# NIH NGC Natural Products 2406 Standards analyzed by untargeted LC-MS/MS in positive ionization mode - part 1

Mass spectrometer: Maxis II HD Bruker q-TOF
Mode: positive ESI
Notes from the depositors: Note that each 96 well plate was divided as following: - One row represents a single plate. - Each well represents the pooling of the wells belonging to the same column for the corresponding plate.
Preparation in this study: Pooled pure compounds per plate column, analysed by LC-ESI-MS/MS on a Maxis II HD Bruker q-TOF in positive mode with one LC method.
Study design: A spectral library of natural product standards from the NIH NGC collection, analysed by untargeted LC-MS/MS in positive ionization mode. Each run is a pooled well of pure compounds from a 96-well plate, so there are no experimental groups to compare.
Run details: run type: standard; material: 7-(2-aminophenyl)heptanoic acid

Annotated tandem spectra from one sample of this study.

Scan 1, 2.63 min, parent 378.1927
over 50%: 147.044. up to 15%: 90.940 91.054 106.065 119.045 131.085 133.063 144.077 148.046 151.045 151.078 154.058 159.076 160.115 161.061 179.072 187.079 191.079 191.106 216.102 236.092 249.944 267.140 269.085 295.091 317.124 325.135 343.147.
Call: Composition C20H28NO6+; not identified further. Class: Lignan glycosides. (p = 0.98).
Fragment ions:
91.054 = C7H7+
106.065 = C7H8N+
131.085 = C10H11+
147.044 = C9H7O2+
191.106 = C12H15O2+
216.102 = C13H14NO2+
236.092 = C12H14NO4+
267.140 = C18H19O2+
Chance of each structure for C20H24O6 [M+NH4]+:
2,5-bis(4-hydroxy-3-methoxyphenyl)-3,4-dimethyloxolan-3-ol, COc1cc(C2OC(c3ccc(O)c(OC)c3)C(C)(O)C2C)ccc1O (30%)
something else (70%)

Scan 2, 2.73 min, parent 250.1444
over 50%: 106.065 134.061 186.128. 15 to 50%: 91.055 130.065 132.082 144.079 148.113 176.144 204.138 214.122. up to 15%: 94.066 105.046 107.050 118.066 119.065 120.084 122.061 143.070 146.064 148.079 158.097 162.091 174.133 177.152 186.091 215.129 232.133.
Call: Composition C14H20NO3+; not identified further. (p = 1.00).
Fragment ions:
91.055 = C7H7+
94.066 = C6H8N+
106.065 = C7H8N+
107.050 = C7H7O+
118.066 = C8H8N+
122.061 = C7H8NO+
130.065 = C9H8N+
132.082 = C9H10N+
134.061 = C8H8NO+
143.070 = C7H11O3+
144.079 = C10H10N+
148.113 = C10H14N+
158.097 = C11H12N+ (C3H8O3 lost)
162.091 = C10H12NO+ (C4H8O2 lost)
176.144 = C12H18N+ (C2H2O3 lost)
186.091 = C12H12NO+ (C2H8O2 lost)
186.128 = C13H16N+ (CH2O2 + H2O lost)
204.138 = C13H18NO+ (CH2O2 lost)
214.122 = C14H16NO+ (2 H2O lost)
232.133 = C14H18NO2+ (H2O lost)

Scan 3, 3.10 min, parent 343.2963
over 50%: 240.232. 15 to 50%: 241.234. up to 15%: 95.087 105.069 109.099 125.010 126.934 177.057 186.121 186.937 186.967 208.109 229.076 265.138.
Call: Composition C19H39N2O3+; not identified further. Class: Carboxylic acids and derivatives. (p = 0.97).
Fragment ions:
95.087 = C7H11+
105.069 = C8H9+
240.232 = C15H30NO+

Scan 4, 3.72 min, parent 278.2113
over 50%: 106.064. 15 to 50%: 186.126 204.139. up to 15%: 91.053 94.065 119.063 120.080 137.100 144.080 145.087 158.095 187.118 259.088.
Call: C17H28NO2+; most likely C17H27NO2 as [M+H]+. No structure assigned. (p = 0.91).
Fragment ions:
94.065 = C6H8N+
106.064 = C7H8N+
120.080 = C8H10N+
144.080 = C10H10N+
204.139 = C13H18NO+ (C4H10O lost)
Chance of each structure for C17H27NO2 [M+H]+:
11-(4-aminophenyl)undecanoic acid, Nc1ccc(CCCCCCCCCCC(=O)O)cc1 (24%)
something else (76%)

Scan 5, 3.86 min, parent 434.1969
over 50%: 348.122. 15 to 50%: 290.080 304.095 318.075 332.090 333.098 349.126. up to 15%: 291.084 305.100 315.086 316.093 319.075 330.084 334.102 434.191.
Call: C26H28NO5+; most likely C26H27NO5 as [M+H]+. No structure assigned. (p = 0.97).
Fragment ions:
290.080 = C18H12NO3+
304.095 = C19H14NO3+
318.075 = C19H12NO4+
332.090 = C20H14NO4+
348.122 = C21H18NO4+ (C5H10O lost)
Chance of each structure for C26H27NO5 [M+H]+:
CCCC(=O)CC1c2c(ccc(OC)c2OC)-c2ccc3cc4c(cc3c2N1C)OCO4 (in silico) (10%)
COc1ccc2c(c1OC)C(OC1CCCC1)N(C)c1c-2ccc2cc3c(cc12)OCO3 (9%)
COc1ccc2c(c1OC)C(CC(=O)C(C)C)N(C)c1c-2ccc2cc3c(cc12)OCO3 (in silico) (7%)
something else (74%)

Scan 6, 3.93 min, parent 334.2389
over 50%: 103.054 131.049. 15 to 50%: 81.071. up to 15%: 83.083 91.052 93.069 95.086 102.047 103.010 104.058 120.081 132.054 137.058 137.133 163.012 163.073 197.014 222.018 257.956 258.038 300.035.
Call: Composition C20H32NO3+; not identified further. (p = 0.94).
Fragment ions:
81.071 = C6H9+
95.086 = C7H11+
103.054 = C8H7+
131.049 = C9H7O+
137.058 = C8H9O2+
